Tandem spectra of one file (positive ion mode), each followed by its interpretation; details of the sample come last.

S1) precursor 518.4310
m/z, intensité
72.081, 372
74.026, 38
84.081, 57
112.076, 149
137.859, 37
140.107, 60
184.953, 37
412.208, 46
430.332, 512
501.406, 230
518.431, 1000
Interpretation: Composition C31H56N3O3+; not identified further. Likely class: Steroids and steroid derivatives. Estimated probability 1.00. Retention 3.7 min.
Assigned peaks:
  m/z 72.081 C4H10N+
  m/z 84.081 C5H10N+
  m/z 112.076 C6H10NO+
  m/z 140.107 C8H14NO+
  m/z 430.332 C27H44NO3+ (C4H12N2 lost)
  m/z 501.406 C31H53N2O3+ (NH3 lost)
  m/z 518.431 C31H56N3O3+ (precursor)

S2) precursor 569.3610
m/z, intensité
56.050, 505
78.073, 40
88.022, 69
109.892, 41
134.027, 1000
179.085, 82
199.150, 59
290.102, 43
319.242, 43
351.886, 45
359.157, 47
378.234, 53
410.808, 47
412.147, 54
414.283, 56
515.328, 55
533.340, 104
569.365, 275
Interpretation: Ion C30H53N2O6S+, likely [M+H]+ of C30H52N2O6S; structure open. Likely class: Steroids and steroid derivatives. Estimated probability 0.94. Retention 3.7 min.
Assigned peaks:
  m/z 56.050 C3H6N+
  m/z 88.022 C3H6NS+
  m/z 134.027 C4H8NO2S+
  m/z 319.242 C16H35N2O2S+
  m/z 533.340 C30H49N2O4S+ (2 H2O lost)
  m/z 569.365 C30H53N2O6S+ (precursor)

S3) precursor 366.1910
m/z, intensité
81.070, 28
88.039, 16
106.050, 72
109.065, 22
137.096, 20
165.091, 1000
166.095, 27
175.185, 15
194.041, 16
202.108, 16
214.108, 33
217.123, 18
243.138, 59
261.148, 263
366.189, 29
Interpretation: Composition C19H28NO6+; not identified further. Estimated probability 0.98. Retention 3.7 min.
Assigned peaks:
  m/z 106.050 C3H8NO3+
  m/z 165.091 C10H13O2+
  m/z 243.138 C16H19O2+
  m/z 261.148 C16H21O3+
  m/z 366.189 C19H28NO6+ (precursor)

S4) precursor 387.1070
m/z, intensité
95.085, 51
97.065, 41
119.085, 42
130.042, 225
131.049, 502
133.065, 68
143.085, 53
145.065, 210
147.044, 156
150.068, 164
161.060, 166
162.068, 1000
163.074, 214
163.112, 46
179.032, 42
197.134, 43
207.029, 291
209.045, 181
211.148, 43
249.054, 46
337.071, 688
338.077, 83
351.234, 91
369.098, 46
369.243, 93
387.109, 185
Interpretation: Neutral formula C20H18O8 ([M+H]+); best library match Cleomiscosin A, SMILES c12oc(=O)ccc1cc(OC)c1c2OC(CO)C(c2ccc(O)c(OC)c2)O1. (Lignans, neolignans and related compounds > Coumarinolignans). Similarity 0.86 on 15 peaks. Retention 3.9 min.
Assigned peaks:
  m/z 130.042 C9H6O+•
  m/z 131.049 C9H7O+
  m/z 133.065 C9H9O+
  m/z 145.065 C10H9O+
  m/z 147.044 C9H7O2+
  m/z 150.068 C9H10O2+•
  m/z 161.060 C10H9O2+
  m/z 162.068 C10H10O2+•
  m/z 207.029 C10H7O5+
  m/z 209.045 C10H9O5+
  m/z 249.054 C16H9O3+
  m/z 337.071 C19H13O6+ (CH6O2 lost)
  m/z 369.098 C20H17O7+ (H2O lost)
  m/z 387.109 C20H19O8+ (precursor)

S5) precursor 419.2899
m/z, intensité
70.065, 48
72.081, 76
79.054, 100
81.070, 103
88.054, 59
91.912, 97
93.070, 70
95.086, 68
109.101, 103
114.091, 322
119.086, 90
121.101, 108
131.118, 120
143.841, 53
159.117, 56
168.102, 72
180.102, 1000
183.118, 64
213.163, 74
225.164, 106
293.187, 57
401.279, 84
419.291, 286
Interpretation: Composition C24H39N2O4+; not identified further. Estimated probability 0.99. Retention 3.9 min.
Assigned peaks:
  m/z 70.065 C4H8N+
  m/z 72.081 C4H10N+
  m/z 79.054 C6H7+
  m/z 81.070 C6H9+
  m/z 93.070 C7H9+
  m/z 95.086 C7H11+
  m/z 109.101 C8H13+
  m/z 114.091 C6H12NO+
  m/z 119.086 C9H11+
  m/z 121.101 C9H13+
  m/z 131.118 C6H15N2O+
  m/z 159.117 C12H15+
  m/z 168.102 C9H14NO2+
  m/z 180.102 C10H14NO2+
  m/z 183.118 C14H15+
  m/z 213.163 C16H21+
  m/z 225.164 C17H21+
  m/z 293.187 C16H25N2O3+
  m/z 401.279 C24H37N2O3+ (H2O lost)
  m/z 419.291 C24H39N2O4+ (precursor)

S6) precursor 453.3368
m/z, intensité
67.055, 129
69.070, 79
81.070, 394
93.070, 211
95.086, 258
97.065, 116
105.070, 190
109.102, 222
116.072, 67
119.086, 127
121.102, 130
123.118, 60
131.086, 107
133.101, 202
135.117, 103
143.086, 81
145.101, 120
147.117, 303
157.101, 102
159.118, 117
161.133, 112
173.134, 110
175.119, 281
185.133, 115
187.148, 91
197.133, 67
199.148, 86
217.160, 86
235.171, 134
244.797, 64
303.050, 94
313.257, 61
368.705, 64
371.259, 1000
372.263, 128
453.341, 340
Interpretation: Composition C30H45O3+; not identified further. Estimated probability 0.90. Retention 4.4 min.
Assigned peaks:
  m/z 67.055 C5H7+
  m/z 69.070 C5H9+
  m/z 81.070 C6H9+
  m/z 93.070 C7H9+
  m/z 95.086 C7H11+
  m/z 97.065 C6H9O+
  m/z 105.070 C8H9+
  m/z 109.102 C8H13+
  m/z 119.086 C9H11+
  m/z 121.102 C9H13+
  m/z 123.118 C9H15+
  m/z 131.086 C10H11+
  m/z 133.101 C10H13+
  m/z 135.117 C10H15+
  m/z 143.086 C11H11+
  m/z 145.101 C11H13+
  m/z 147.117 C11H15+
  m/z 157.101 C12H13+
  m/z 159.118 C12H15+
  m/z 161.133 C12H17+
  m/z 185.133 C14H17+
  m/z 187.148 C14H19+
  m/z 197.133 C15H17+
  m/z 199.148 C15H19+
  m/z 217.160 C15H21O+
  m/z 235.171 C15H23O2+
  m/z 371.259 C24H35O3+ (C6H10 lost)
  m/z 453.341 C30H45O3+ (precursor)

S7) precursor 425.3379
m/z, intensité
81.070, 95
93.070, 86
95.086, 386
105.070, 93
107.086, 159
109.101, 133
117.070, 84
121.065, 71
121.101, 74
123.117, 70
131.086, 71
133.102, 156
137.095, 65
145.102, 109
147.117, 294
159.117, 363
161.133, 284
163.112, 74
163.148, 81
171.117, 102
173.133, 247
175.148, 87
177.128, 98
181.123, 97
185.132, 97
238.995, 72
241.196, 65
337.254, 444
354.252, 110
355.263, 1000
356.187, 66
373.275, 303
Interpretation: Best formula C24H44N2O4 as [M+H]+; not identified further. Retention 4.5 min.
Assigned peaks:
  m/z 81.070 C6H9+
  m/z 93.070 C7H9+
  m/z 95.086 C7H11+
  m/z 105.070 C8H9+
  m/z 107.086 C8H11+
  m/z 109.101 C8H13+
  m/z 117.070 C9H9+
  m/z 121.065 C8H9O+
  m/z 121.101 C9H13+
  m/z 123.117 C9H15+
  m/z 131.086 C10H11+
  m/z 133.102 C10H13+
  m/z 137.095 C9H13O+
  m/z 145.102 C11H13+
  m/z 147.117 C11H15+
  m/z 159.117 C12H15+
  m/z 161.133 C12H17+
  m/z 163.112 C11H15O+
  m/z 163.148 C12H19+
  m/z 171.117 C13H15+
  m/z 173.133 C13H17+
  m/z 175.148 C13H19+
  m/z 177.128 C12H17O+
  m/z 181.123 C11H17O2+
  m/z 185.132 C14H17+
  m/z 354.252 C19H34N2O4+•

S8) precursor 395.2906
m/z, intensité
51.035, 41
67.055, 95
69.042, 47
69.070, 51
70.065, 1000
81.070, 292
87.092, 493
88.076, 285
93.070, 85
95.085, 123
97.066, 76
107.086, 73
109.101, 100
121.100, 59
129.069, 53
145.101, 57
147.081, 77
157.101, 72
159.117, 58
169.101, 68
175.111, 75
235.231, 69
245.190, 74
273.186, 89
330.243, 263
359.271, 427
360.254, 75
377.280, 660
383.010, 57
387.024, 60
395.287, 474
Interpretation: Ion C22H39N2O4+, likely [M+H]+ of C22H38N2O4; structure open. Estimated probability 0.82. Retention 4.5 min.
Assigned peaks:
  m/z 67.055 C5H7+
  m/z 69.070 C5H9+
  m/z 70.065 C4H8N+
  m/z 81.070 C6H9+
  m/z 87.092 C4H11N2+
  m/z 88.076 C4H10NO+
  m/z 93.070 C7H9+
  m/z 95.085 C7H11+
  m/z 97.066 C6H9O+
  m/z 107.086 C8H11+
  m/z 109.101 C8H13+
  m/z 121.100 C9H13+
  m/z 129.069 C10H9+
  m/z 145.101 C11H13+
  m/z 147.081 C10H11O+
  m/z 157.101 C12H13+
  m/z 159.117 C12H15+
  m/z 169.101 C13H13+
  m/z 175.111 C12H15O+
  m/z 245.190 C17H25O+
  m/z 330.243 C21H32NO2+ (CH7NO2 lost)
  m/z 359.271 C22H35N2O2+ (2 H2O lost)
  m/z 360.254 C22H34NO3+ (H2O + NH3 lost)
  m/z 377.280 C22H37N2O3+ (H2O lost)
  m/z 395.287 C22H39N2O4+ (precursor)

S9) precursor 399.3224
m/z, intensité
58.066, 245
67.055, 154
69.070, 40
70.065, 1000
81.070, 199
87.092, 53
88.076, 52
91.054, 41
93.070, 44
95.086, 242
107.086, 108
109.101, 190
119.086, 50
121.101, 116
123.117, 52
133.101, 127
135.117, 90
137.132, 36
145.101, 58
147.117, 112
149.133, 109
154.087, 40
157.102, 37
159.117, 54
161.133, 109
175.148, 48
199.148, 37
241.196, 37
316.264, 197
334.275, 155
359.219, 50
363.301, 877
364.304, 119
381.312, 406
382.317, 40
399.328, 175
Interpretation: Ion C22H43N2O4+, likely [M+H]+ of C22H42N2O4; structure open. Estimated probability 0.92. Retention 4.5 min.
Assigned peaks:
  m/z 58.066 C3H8N+
  m/z 67.055 C5H7+
  m/z 70.065 C4H8N+
  m/z 81.070 C6H9+
  m/z 87.092 C4H11N2+
  m/z 88.076 C4H10NO+
  m/z 91.054 C7H7+
  m/z 93.070 C7H9+
  m/z 95.086 C7H11+
  m/z 107.086 C8H11+
  m/z 109.101 C8H13+
  m/z 119.086 C9H11+
  m/z 121.101 C9H13+
  m/z 123.117 C9H15+
  m/z 133.101 C10H13+
  m/z 135.117 C10H15+
  m/z 145.101 C11H13+
  m/z 147.117 C11H15+
  m/z 149.133 C11H17+
  m/z 154.087 C8H12NO2+
  m/z 159.117 C12H15+
  m/z 161.133 C12H17+
  m/z 175.148 C13H19+
  m/z 316.264 C21H34NO+ (CH9NO3 lost)
  m/z 334.275 C21H36NO2+ (CH7NO2 lost)
  m/z 363.301 C22H39N2O2+ (2 H2O lost)
  m/z 381.312 C22H41N2O3+ (H2O lost)

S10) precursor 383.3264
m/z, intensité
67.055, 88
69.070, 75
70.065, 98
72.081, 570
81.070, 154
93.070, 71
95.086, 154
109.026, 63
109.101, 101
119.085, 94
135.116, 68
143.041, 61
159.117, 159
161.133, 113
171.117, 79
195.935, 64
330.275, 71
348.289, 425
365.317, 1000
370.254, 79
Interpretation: Ion C22H43N2O3+, likely [M+H]+ of C22H42N2O3; structure open. Estimated probability 0.95. Retention 4.6 min.
Assigned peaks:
  m/z 67.055 C5H7+
  m/z 69.070 C5H9+
  m/z 70.065 C4H8N+
  m/z 72.081 C4H10N+
  m/z 81.070 C6H9+
  m/z 93.070 C7H9+
  m/z 95.086 C7H11+
  m/z 109.101 C8H13+
  m/z 119.085 C9H11+
  m/z 135.116 C10H15+
  m/z 159.117 C12H15+
  m/z 161.133 C12H17+
  m/z 171.117 C13H15+
  m/z 348.289 C22H38NO2+ (H2O + NH3 lost)
  m/z 365.317 C22H41N2O2+ (H2O lost)

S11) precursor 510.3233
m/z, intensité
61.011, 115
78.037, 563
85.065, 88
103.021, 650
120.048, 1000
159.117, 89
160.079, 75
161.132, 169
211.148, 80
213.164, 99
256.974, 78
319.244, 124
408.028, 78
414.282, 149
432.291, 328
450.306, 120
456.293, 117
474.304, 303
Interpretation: Ion C28H48NO5S+, likely [M+H]+ of C28H47NO5S; structure open. Likely class: Steroids and steroid derivatives. Estimated probability 0.96. Retention 4.7 min.
Assigned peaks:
  m/z 61.011 C2H5S+
  m/z 78.037 C2H8NS+
  m/z 85.065 C5H9O+
  m/z 103.021 C4H7OS+
  m/z 120.048 C4H10NOS+
  m/z 159.117 C12H15+
  m/z 160.079 C7H14NOS+
  m/z 161.132 C12H17+
  m/z 211.148 C16H19+
  m/z 213.164 C16H21+
  m/z 414.282 C26H40NOS+ (C2H8O4 lost)
  m/z 450.306 C26H44NO3S+ (C2H4O2 lost)
  m/z 456.293 C28H42NO2S+ (3 H2O lost)
  m/z 474.304 C28H44NO3S+ (2 H2O lost)
Ranked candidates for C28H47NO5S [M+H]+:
  CC(=O)SCCNC(=O)CCC(C)C1CCC2C3C(O)C(O)C4CC(O)CCC4(C)C3CCC12C (in silico), p=0.15
  CC(=O)NCCSC(=O)CCC(C)C1CCC2C3C(O)C(O)C4CC(O)CCC4(C)C3CCC12C (in silico), p=0.05
  something else, p=0.80

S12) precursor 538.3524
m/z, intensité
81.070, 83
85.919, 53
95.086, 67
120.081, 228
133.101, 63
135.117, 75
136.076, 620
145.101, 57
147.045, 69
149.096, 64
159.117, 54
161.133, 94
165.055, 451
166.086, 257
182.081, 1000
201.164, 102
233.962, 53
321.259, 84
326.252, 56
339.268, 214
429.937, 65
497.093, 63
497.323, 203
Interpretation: Composition C33H48NO5+; not identified further. Likely class: Steroids and steroid derivatives. Estimated probability 0.99. Retention 4.8 min.
Assigned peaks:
  m/z 81.070 C6H9+
  m/z 95.086 C7H11+
  m/z 120.081 C8H10N+
  m/z 133.101 C10H13+
  m/z 135.117 C10H15+
  m/z 136.076 C8H10NO+
  m/z 145.101 C11H13+
  m/z 147.045 C9H7O2+
  m/z 149.096 C10H13O+
  m/z 159.117 C12H15+
  m/z 161.133 C12H17+
  m/z 165.055 C9H9O3+
  m/z 166.086 C9H12NO2+
  m/z 182.081 C9H12NO3+
  m/z 201.164 C15H21+
  m/z 321.259 C24H33+
  m/z 339.268 C24H35O+

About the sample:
Organism: Rattus norvegicus
Acquired on: Q Exactive
Preparation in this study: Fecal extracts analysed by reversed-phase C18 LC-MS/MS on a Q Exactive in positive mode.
Study design: Fecal metabolomics of rats on a control or prebiotic diet, housed under normal light-dark cycles (NLD) or chronic disruption of rhythms (CDR), with sleep disruption (SD) or home cage (HC) conditions. The study asks how diet and circadian disruption change the gut metabolome.
Treatment: control diet
Material: feces
Data set: ONR Primary - Rat - fecal
Repository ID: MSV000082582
